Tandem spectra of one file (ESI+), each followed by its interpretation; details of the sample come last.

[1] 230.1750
213.169 17
212.165 100 C12H22NO2+ (loss of H2O)
194.155 14 C12H20NO+ (loss of 2 H2O)
184.170 11 C11H22NO+ (loss of CH2O2)
167.143 14 C11H19O+ (loss of CH5NO2)
166.159 31 C11H20N+ (loss of CH2O2 + H2O)
149.133 24 C11H17+ (loss of CH7NO3)
111.081 6 C7H11O+
109.101 8 C8H13+
97.065 15 C6H9O+
95.085 12 C7H11+
83.086 10 C6H11+
81.070 10 C6H9+
69.070 7 C5H9+
Annotation?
C12H24NO3+; most likely C12H23NO3 as [M+H]+. No structure assigned. (p = 0.95). Retention 4.5 min.
Possible structures for C12H23NO3 [M+H]+ (probability): 0.21 12-amino-12-oxododecanoic acid, NC(=O)CCCCCCCCCCC(=O)O (in silico) | 0.79 something else

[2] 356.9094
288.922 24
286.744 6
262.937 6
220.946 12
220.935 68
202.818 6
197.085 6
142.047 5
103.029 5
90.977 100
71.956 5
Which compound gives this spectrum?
Unassigned. Retention 4.5 min.

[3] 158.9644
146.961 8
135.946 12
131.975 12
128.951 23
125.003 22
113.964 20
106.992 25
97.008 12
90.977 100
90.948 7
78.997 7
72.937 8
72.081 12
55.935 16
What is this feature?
No annotation. Retention 4.6 min.

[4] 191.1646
167.977 3
146.030 4
133.065 2
129.020 6
128.020 81
111.010 2
110.009 21
105.963 6
100.025 9
87.044 9 C4H7O2+
82.014 4
68.983 2
59.050 100 C3H7O+
57.070 21 C4H9+
Best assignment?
C10H23O3+; most likely C10H22O3 as [M+H]+. No structure assigned. Class: Organooxygen compounds. (p = 0.91). Retention 4.6 min.
Possible structures for C10H22O3 [M+H]+ (probability): 0.27 1-(1-butoxypropan-2-yloxy)propan-2-ol, CCCCOCC(C)OCC(C)O | 0.05 2-(2-butoxypropoxy)propan-1-ol, CCCCOC(C)COC(C)CO | 0.03 3-(3-butoxypropoxy)propan-1-ol, CCCCOCCCOCCCO (in silico) | 0.03 1-(2-butoxypropoxy)propan-2-ol, CCCCOC(C)COCC(C)O | 0.62 something else

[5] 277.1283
203.092 2
164.930 3
158.053 8
157.050 100 C7H9O4+
157.013 3
149.024 2
139.003 3
133.050 15 C5H9O4+
129.018 10 C5H5O4+
115.039 4
105.018 7 C3H5O4+
90.977 4
80.948 8
64.978 4
What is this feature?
Triethyl citrate, CCOC(=O)CC(O)(CC(=O)OCC)C(=O)OCC; C12H20O7, [M+H]+. No standard was run. (p = 0.92). Retention 4.7 min.
Possible structures for C12H20O7 [M+H]+ (probability): 0.92 Triethyl citrate, CCOC(=O)CC(O)(CC(=O)OCC)C(=O)OCC | 0.08 something else

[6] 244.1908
227.184 16
226.180 100 C13H24NO2+ (loss of H2O)
208.170 15 C13H22NO+ (loss of 2 H2O)
181.178 5
181.159 6 C12H21O+ (loss of CH5NO2)
180.175 32 C12H22N+ (loss of CH2O2 + H2O)
173.133 5 C13H17+ (loss of H9NO3)
163.148 18 C12H19+ (loss of CH7NO3)
121.101 7 C9H13+
107.086 8 C8H11+
97.101 6 C7H13+
95.086 9 C7H11+
83.086 9 C6H11+
81.070 10 C6H9+
Annotation?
C13H26NO3+; most likely C13H25NO3 as [M+H]+. No structure assigned. Class: Fatty Acyls. (p = 0.98). Retention 4.8 min.
Possible structures for C13H25NO3 [M+H]+ (probability): 0.21 13-amino-13-oxotridecanoic acid, NC(=O)CCCCCCCCCCCC(=O)O (in silico) | 0.79 something else

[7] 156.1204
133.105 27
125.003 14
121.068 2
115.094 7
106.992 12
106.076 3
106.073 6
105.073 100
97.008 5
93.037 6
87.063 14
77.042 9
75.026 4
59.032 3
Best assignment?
Unassigned. Retention 4.8 min.

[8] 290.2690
290.269 100 precursor
272.259 2 C16H34NO2+ (loss of H2O)
243.251 5
242.248 33 C15H32NO+ (loss of CH4O2)
122.081 6 C4H12NO3+
118.086 4 C5H12NO2+
90.977 2
88.076 7 C4H10NO+
86.060 1
74.060 7 C3H8NO+
71.086 2 C5H11+
58.066 3 C3H8N+
57.070 2 C4H9+
56.050 4 C3H6N+
What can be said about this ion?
Ion formula C16H36NO3+; adduct and structure open. Class: Organonitrogen compounds. (p = 0.99). Retention 5.0 min.

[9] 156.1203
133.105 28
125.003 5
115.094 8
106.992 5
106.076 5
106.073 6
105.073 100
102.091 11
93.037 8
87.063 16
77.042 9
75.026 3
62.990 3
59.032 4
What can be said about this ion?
No annotation. Retention 5.2 min.

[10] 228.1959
193.159 29 C13H21O+ (loss of H2O + NH3)
175.148 73 C13H19+ (loss of 2 H2O + NH3)
133.102 25 C10H13+ (loss of C3H13NO2)
119.086 20 C9H11+
111.081 13 C7H11O+
109.101 73 C8H13+
97.101 31 C7H13+
95.086 100 C7H11+
93.070 13 C7H9+
83.086 46 C6H11+
81.070 48 C6H9+
69.070 22 C5H9+
67.055 31 C5H7+
55.055 17 C4H7+
Identity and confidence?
Ion formula C13H26NO2+; adduct and structure open. (p = 1.00). Retention 5.3 min.

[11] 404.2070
267.123 3
147.065 7 C6H11O4+
129.055 6 C6H9O3+
122.068 4
121.065 43 C8H9O+
119.049 3
111.044 4
106.073 9
105.070 100 C8H9+
93.070 4 C7H9+
85.028 2
83.049 3
81.034 2
69.034 10 C4H5O+
Identity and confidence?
C22H30NO6+; most likely C22H26O6 as [M+NH4]+. No structure assigned. (p = 0.98). Retention 5.4 min.
Possible structures for C22H26O6 [M+NH4]+ (probability): 0.47 Cc1ccc(C2OC3COC(c4ccc(C)cc4)OC3C(C(O)CO)O2)cc1 | 0.09 Cc1ccc(C2OCC(C(O)C(O)C3COC(c4ccc(C)cc4)O3)O2)cc1 | 0.04 Cc1ccccc1C1OC2COC(c3ccccc3C)OC2C(C(O)CO)O1 | 0.03 Cc1ccc(C2OCC(C3OC(c4ccc(C)cc4)OC3C(O)CO)O2)cc1 | 0.37 something else

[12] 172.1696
172.170 100 precursor
150.014 21
149.941 7
148.977 10
142.147 9
132.004 11
130.967 13
128.144 20 C8H18N+ (loss of C2H4O)
122.020 15
102.091 11 C5H12NO+ (loss of C5H10)
101.116 9
100.112 94 C6H14N+ (loss of C4H8O)
88.076 23 C4H10NO+ (loss of C6H12)
57.070 6 C4H9+
What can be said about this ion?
C10H22NO+; most likely C10H21NO as [M+H]+. No structure assigned. (p = 0.95). Retention 5.5 min.
Possible structures for C10H21NO [M+H]+ (probability): 0.08 N,N-Dimethyloctanamide, CCCCCCCC(=O)N(C)C | 0.05 N-pentylpentanamide, CCCCCNC(=O)CCCC | 0.05 Decanamide, CCCCCCCCCC(N)=O | 0.82 something else

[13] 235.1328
235.133 88 precursor
179.070 56 C10H11O3+ (loss of C4H8)
175.113 7 C12H15O+ (loss of C2H4O2)
172.978 13
136.901 7
123.045 7 C7H7O2+
107.070 6 C4H11O3+
90.977 29
57.070 100 C4H9+
What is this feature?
C14H19O3+; most likely C14H18O3 as [M+H]+. No structure assigned. (p = 0.93). Retention 5.7 min.
Possible structures for C14H18O3 [M+H]+ (probability): 0.09 7-tert-butyl-5,8-dihydroxy-3,4-dihydro-2H-naphthalen-1-one, CC(C)(C)c1cc(O)c2c(c1O)C(=O)CCC2 | 0.04 1-(3-acetyl-5-tert-butyl-2-hydroxyphenyl)ethanone, CC(=O)c1cc(C(C)(C)C)cc(C(C)=O)c1O | 0.04 CC(C)(C)c1cc(C(=O)O)c(O)c2c1CCC2 | 0.83 something else

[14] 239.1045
198.222 7
195.124 8
155.047 60 C4H12O4P+ (loss of C5H8O)
133.086 18
127.016 63 C2H8O4P+
123.081 13 C8H11O+
98.984 100 H4O4P+
95.086 7 C7H11+
90.977 20
89.060 46 C4H9O2+
85.065 8 C5H9O+
73.029 14 C3H5O2+
69.070 6 C5H9+
57.070 7 C4H9+
What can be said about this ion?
C9H20O5P+; most likely C9H19O5P as [M+H]+. No structure assigned. Class: Organic phosphoric acids and derivatives. (p = 0.95). Retention 5.8 min.
Possible structures for C9H19O5P [M+H]+ (probability): 0.13 CCOP(=O)(OCC)OCC=C(C)CO (in silico) | 0.87 something else

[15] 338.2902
322.266 7
321.263 29 C17H37O5+ (loss of NH3)
307.302 5
296.839 5
195.123 28 C8H19O5+
177.112 6
151.097 7 C6H15O4+
135.003 5
133.086 33
89.060 100
87.044 5 C4H7O2+
85.101 18 C6H13+
71.086 31 C5H11+
57.070 19 C4H9+
Annotation?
C17H40NO5+; most likely C17H36O5 as [M+NH4]+. No structure assigned. Class: Organooxygen compounds. (p = 0.98). Retention 6.1 min.
Possible structures for C17H36O5 [M+NH4]+ (probability): 0.29 2-[2-[2-(2-nonoxyethoxy)ethoxy]ethoxy]ethanol, CCCCCCCCCOCCOCCOCCOCCO | 0.18 2-[2-[2-[2-(7-methyloctoxy)ethoxy]ethoxy]ethoxy]ethanol, CC(C)CCCCCCOCCOCCOCCOCCO | 0.09 2-[2-[2-[2-(6-methyloctoxy)ethoxy]ethoxy]ethoxy]ethanol, CCC(C)CCCCCOCCOCCOCCOCCO | 0.44 something else

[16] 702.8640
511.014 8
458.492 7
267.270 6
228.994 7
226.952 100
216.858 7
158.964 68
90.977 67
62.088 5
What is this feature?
No annotation. Retention 6.1 min.

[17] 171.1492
171.149 22 precursor
150.014 7
148.978 6
130.967 4
128.144 5 C8H18N+ (loss of HNCO)
111.044 4
101.116 6
100.112 100 C6H14N+ (loss of C3H5NO)
89.071 15 C3H9N2O+ (loss of C6H10)
88.953 8
83.086 6 C6H11+ (loss of C3H8N2O)
72.081 5 C4H10N+ (loss of C5H9NO)
72.045 13 C3H6NO+ (loss of C6H13N)
55.055 5 C4H7+
What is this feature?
C9H19N2O+; most likely C9H18N2O as [M+H]+. No structure assigned. (p = 0.91). Retention 6.2 min.
Possible structures for C9H18N2O [M+H]+ (probability): 0.04 3-amino-N-cyclohexylpropanamide, NCCC(=O)NC1CCCCC1 | 0.04 1-Cyclohexyl-3-ethylurea, CCNC(=O)NC1CCCCC1 | 0.03 2-amino-N-cyclohexylpropanamide, CC(N)C(=O)NC1CCCCC1 | 0.89 something else

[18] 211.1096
195.123 10
175.097 6
151.112 8
149.060 9
133.086 7
109.065 6 C7H9O+
98.984 100 H4O4P+
95.085 7 C7H11+
91.889 10
89.060 20
88.076 8
87.044 16
81.070 9 C6H9+
57.070 9 C4H9+
What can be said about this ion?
C8H20O4P+; most likely C8H19O4P as [M+H]+. No structure assigned. Class: Organic phosphoric acids and derivatives. (p = 0.93). Retention 6.3 min.
Possible structures for C8H19O4P [M+H]+ (probability): 0.29 Di-n-butyl phosphate, CCCCOP(=O)(O)OCCCC | 0.04 2-Ethylhexyl dihydrogen phosphate, CCCCC(CC)COP(=O)(O)O | 0.03 Octyl dihydrogen phosphate, CCCCCCCCOP(=O)(O)O | 0.64 something else

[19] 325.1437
251.106 6 C17H15O2+ (loss of C3H6O2)
233.060 3
208.120 3
207.117 21 C16H15+
206.069 4
205.065 17 C15H9O+
180.089 13
179.086 100 C14H11+
178.078 4
165.070 6 C13H9+
98.984 12
91.888 4
90.977 5
89.060 5
Identity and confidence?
Ion formula C20H21O4+; adduct and structure open. (p = 1.00). Retention 6.4 min.

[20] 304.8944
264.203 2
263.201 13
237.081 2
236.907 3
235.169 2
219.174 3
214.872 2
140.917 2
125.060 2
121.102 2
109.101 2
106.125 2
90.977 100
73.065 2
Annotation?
Not annotated. Retention 6.5 min.

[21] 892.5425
785.943 8
627.807 9
559.400 8 C34H55O6+
387.464 8
225.128 34 C16H17O+
177.112 10
147.081 19 C10H11O+
133.086 67
121.065 8 C8H9O+
106.073 10
105.070 100 C8H9+
91.890 12
89.060 80
87.044 20 C4H7O2+
What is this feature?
C48H78NO14+; most likely C48H74O14 as [M+NH4]+. No structure assigned. Class: Benzene and substituted derivatives. (p = 0.91). Retention 6.5 min.
Possible structures for C48H74O14 [M+NH4]+ (probability): 0.30 CC(c1ccccc1)c1ccc(OCCOCCOCCOCCOCCOCCOCCOCCOCCOCCOCCOCCOCCO)c(C(C)c2ccccc2)c1 | 0.70 something else

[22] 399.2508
300.165 6
299.162 39 C12H28O6P+ from *OP(=O)(OCCOCCCC)OCCOCCCC
271.154 5
200.077 7
199.073 100 C6H16O5P+
143.011 19 C2H8O5P+
128.954 11
125.000 6 C2H6O4P+
101.096 37 C6H13O+ from *CCOCCCC
98.984 18 H4O4P+
83.086 32 C6H11+
59.050 8 C3H7O+
57.070 72 C4H9+ from *CCCC
55.055 31 C4H7+
What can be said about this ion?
Tri(butoxyethyl)phosphate, CCCCOCCOP(=O)(OCCOCCCC)OCCOCCCC; C18H39O7P, [M+H]+. No standard was run. Class: Organic phosphoric acids and derivatives. (p = 0.96). Retention 6.5 min.
Possible structures for C18H39O7P [M+H]+ (probability): 0.96 Tri(butoxyethyl)phosphate, CCCCOCCOP(=O)(OCCOCCCC)OCCOCCCC | 0.04 something else

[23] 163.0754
163.075 25 precursor
148.087 13
124.087 9
122.072 6
113.964 7
107.060 10
106.037 7
105.034 100 C7H5O+ (loss of C3H6O)
100.024 6
83.061 13
71.896 3
69.003 3
59.061 7
57.976 3
What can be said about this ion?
Ion formula C10H11O2+; adduct and structure open. May be an in-source fragment. (p = 0.99). Retention 6.6 min.

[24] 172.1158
172.112 12
133.064 6
130.967 5
130.061 5
128.144 17 C8H18N+ (loss of CS)
116.053 14 C5H10NS+ (loss of C4H8)
101.116 5
100.112 100 C6H14N+ (loss of C3H4S)
92.037 11
89.071 14
72.081 4 C4H10N+
72.045 9
59.991 18 CH2NS+
57.070 44 C4H9+
Identity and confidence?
C9H18NS+; most likely C9H17NS as [M+H]+. No structure assigned. Class: Isothiocyanates. (p = 0.97). Retention 6.7 min.
Possible structures for C9H17NS [M+H]+ (probability): 0.09 CC(C)CCCCCN=C=S (in silico) | 0.05 1-isothiocyanatooctane, CCCCCCCCN=C=S | 0.86 something else

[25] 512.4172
328.205 5
327.201 29 C14H31O8+
283.175 2
239.149 4 C10H23O6+
221.139 3
177.112 15 C8H17O4+
134.090 4
133.086 73 C6H13O3+
90.977 1
90.063 5
89.060 100 C4H9O2+
87.044 4 C4H7O2+
73.065 1
57.070 2
Identity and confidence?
C26H58NO8+; most likely C26H54O8 as [M+NH4]+. No structure assigned. Class: Organooxygen compounds. (p = 0.96). Retention 6.9 min.
Possible structures for C26H54O8 [M+NH4]+ (probability): 0.30 Dodecylheptaglycol, CCCCCCCCCCCCOCCOCCOCCOCCOCCOCCOCCO | 0.05 CCCCCCCCCCC(C)OCCOCCOCCOCCOCCOCCOCCO (in silico) | 0.65 something else

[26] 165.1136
165.114 22 precursor
150.103 3
148.087 23 C8H10N3+ (loss of NH3)
125.090 4
125.082 25 C5H9N4+ (loss of C3H4)
125.071 13
124.087 100 C6H10N3+ (loss of C2H3N)
123.079 8
122.072 10 C6H8N3+ (loss of C2H5N)
111.092 3
109.076 3
107.061 17 C6H7N2+ (loss of C2H6N2)
83.061 17 C4H7N2+ (loss of C4H6N2)
59.061 10 C2H7N2+
Annotation?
Ion formula C8H13N4+; adduct and structure open. (p = 1.00). Retention 7.2 min.

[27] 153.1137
153.114 77 precursor
136.087 27 C7H10N3+ (loss of NH3)
114.103 10 C5H12N3+ (loss of C2HN)
112.087 100 C5H10N3+ (loss of C2H3N)
111.092 42 C6H11N2+ (loss of CH2N2)
111.079 22
110.071 27 C5H8N3+ (loss of C2H5N)
109.076 12 C6H9N2+ (loss of CH4N2)
95.060 27 C5H7N2+ (loss of C2H6N2)
89.002 27
88.004 11
85.076 10 C4H9N2+ (loss of C3H4N2)
72.081 17 C4H10N+ (loss of C3H3N3)
70.065 21 C4H8N+ (loss of C3H5N3)
Annotation?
Ion formula C7H13N4+; adduct and structure open. (p = 1.00). Retention 7.2 min.

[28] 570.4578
372.231 3
371.228 14 C16H35O9+
327.201 2
283.175 2
221.138 2
177.112 16 C8H17O4+
134.090 3
133.086 64 C6H13O3+
131.071 2
91.890 1
90.063 5
89.060 100 C4H9O2+
87.044 5 C4H7O2+
71.086 2
Best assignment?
C29H64NO9+; most likely C29H60O9 as [M+NH4]+. No structure assigned. (p = 0.96). Retention 7.2 min.
Possible structures for C29H60O9 [M+NH4]+ (probability): 0.26 CCCCCCCCCCCC(C)OCCOCCOCCOCCOCCOCCOCCOCCO | 0.14 CCCCCCCCCCCCCOCCOCCOCCOCCOCCOCCOCCOCCO | 0.04 CCCCCCCCCCC(CC)OCCOCCOCCOCCOCCOCCOCCOCCO (in silico) | 0.03 CCCCCCC(CCCCCC)OCCOCCOCCOCCOCCOCCOCCOCCO (in silico) | 0.53 something else

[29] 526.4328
328.204 3
327.201 28 C14H31O8+
283.176 3
239.149 3
221.139 2
178.115 1
177.112 12
134.089 6
133.086 68
90.063 4
89.060 100
87.044 2
73.065 2
Which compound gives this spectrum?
C27H60NO8+; most likely C27H56O8 as [M+NH4]+. No structure assigned. (p = 0.99). Retention 7.2 min.
Possible structures for C27H56O8 [M+NH4]+ (probability): 0.19 CCCCCCCCCCCCCOCCOCCOCCOCCOCCOCCOCCO | 0.10 CCCCCCCCCCCC(C)OCCOCCOCCOCCOCCOCCOCCO (in silico) | 0.71 something else

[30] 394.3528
196.127 12
195.123 100 C8H19O5+
177.113 8
151.097 9 C6H15O4+
134.090 3
133.086 51
107.070 8 C4H11O3+
90.977 1
90.063 4
89.060 100
87.044 2
85.101 1
71.086 3
57.070 3
What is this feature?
C21H48NO5+; most likely C21H44O5 as [M+NH4]+. No structure assigned. (p = 0.98). Retention 7.2 min.
Possible structures for C21H44O5 [M+NH4]+ (probability): 0.13 2-[2-[2-(2-tridecoxyethoxy)ethoxy]ethoxy]ethanol, CCCCCCCCCCCCCOCCOCCOCCOCCO | 0.06 2-[2-[2-(2-tridecan-7-yloxyethoxy)ethoxy]ethoxy]ethanol, CCCCCCC(CCCCCC)OCCOCCOCCOCCO | 0.04 CCCCCCCCCCCC(C)OCCOCCOCCOCCO (in silico) | 0.77 something else

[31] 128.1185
128.119 14 precursor
112.095 6
111.092 100 C6H11N2+ (loss of NH3)
87.092 3
86.060 5
85.076 31 C4H9N2+ (loss of C2H5N)
84.081 2
83.060 7 C4H7N2+ (loss of C2H7N)
72.081 3
71.069 3
70.065 44 C4H8N+ (loss of C2H6N2)
60.045 9
59.061 19 C2H7N2+ (loss of C4H7N)
58.066 3
What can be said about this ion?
Ion formula C6H14N3+; adduct and structure open. (p = 1.00). Retention 7.3 min.
Possible structures for C6H13N3 [M+H]+ (probability): 0.10 2-(2-methyl-4,5-dihydroimidazol-1-yl)ethanamine, CC1=NCCN1CCN | 0.90 something else

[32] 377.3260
377.322 7 precursor
253.245 6
242.848 14
195.123 60 C8H19O5+
184.889 20
177.112 6
175.034 7
158.964 9
151.097 13 C6H15O4+
133.086 49
106.951 11
91.888 6
90.977 34
89.060 100
Best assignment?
C21H45O5+; most likely C21H44O5 as [M+H]+. No structure assigned. Class: Organooxygen compounds. (p = 0.96). Retention 7.3 min.
Possible structures for C21H44O5 [M+H]+ (probability): 0.46 2-[2-[2-(2-tridecoxyethoxy)ethoxy]ethoxy]ethanol, CCCCCCCCCCCCCOCCOCCOCCOCCO | 0.03 2-[2-[2-[2-(11-methyldodecoxy)ethoxy]ethoxy]ethoxy]ethanol, CC(C)CCCCCCCCCCOCCOCCOCCOCCO | 0.51 something else

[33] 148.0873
148.087 60 precursor
140.082 4
125.071 4
122.071 18 C6H8N3+ (loss of C2H2)
121.076 4 C7H9N2+ (loss of HCN)
109.076 10 C6H9N2+ (loss of C2HN)
108.068 23 C6H8N2+•
108.056 8 C5H6N3+ (loss of C3H4)
107.061 34 C6H7N2+ (loss of C2H3N)
106.905 3
106.040 4
81.045 5 C4H5N2+ (loss of C4H5N)
67.029 100 C3H3N2+ (loss of C5H7N)
66.034 12 C4H4N+ (loss of C4H6N2)
Identity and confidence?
Ion formula C8H10N3+; adduct and structure open. (p = 1.00). Retention 7.4 min.

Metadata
Instrument: Q Exactive
Study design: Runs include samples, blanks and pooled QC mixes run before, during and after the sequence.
Dataset: Laboratory UC Berkeley Metabolomics
